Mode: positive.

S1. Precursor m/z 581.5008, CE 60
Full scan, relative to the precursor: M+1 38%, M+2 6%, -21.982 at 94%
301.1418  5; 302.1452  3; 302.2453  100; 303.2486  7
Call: Composition C36H66N2NaO2+; not identified further. It comes off at 10.5 min.

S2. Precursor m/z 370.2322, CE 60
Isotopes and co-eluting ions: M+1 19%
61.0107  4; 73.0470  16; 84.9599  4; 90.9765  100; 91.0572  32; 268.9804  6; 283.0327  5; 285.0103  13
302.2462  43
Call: No confident match or formula. It comes off at 10.5 min.

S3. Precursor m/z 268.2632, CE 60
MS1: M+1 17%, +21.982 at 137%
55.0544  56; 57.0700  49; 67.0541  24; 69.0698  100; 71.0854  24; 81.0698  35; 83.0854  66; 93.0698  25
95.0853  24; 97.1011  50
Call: Fragments: 97.1011 C7H13+, 83.0854 C6H11+, 69.0698 C5H9+, 55.0544 C4H7+. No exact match. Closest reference: FA 18:1 amide ([M+H]+ 282.2791), shifted by -14.0157 (-CH2). Ion C17H34NO+, neutral C17H33NO. Likely change: one CH2 fewer (demethylated form or lower homolog). It comes off at 10.5 min.

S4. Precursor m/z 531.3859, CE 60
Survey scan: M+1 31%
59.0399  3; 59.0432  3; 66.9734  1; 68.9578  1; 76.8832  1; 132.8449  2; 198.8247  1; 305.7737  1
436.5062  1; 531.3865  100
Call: Unknown. It comes off at 10.5 min.

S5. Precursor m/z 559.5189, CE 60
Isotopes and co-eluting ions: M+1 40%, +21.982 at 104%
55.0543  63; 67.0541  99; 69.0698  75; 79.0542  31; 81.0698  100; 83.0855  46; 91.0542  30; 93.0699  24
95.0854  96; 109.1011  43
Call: Main product ions: 95.0854 C7H11+, 81.0698 C6H9+, 69.0698 C5H9+, 67.0541 C5H7+. Composition C36H67N2O2+; not identified further. It comes off at 10.5 min.

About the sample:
Acquired on: Thermo Q Exactive Orbitrap
Study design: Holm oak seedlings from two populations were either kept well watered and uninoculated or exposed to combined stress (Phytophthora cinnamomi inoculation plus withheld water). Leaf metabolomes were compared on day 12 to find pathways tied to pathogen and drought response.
Run type: pooled QC
Method: positive mode
Sample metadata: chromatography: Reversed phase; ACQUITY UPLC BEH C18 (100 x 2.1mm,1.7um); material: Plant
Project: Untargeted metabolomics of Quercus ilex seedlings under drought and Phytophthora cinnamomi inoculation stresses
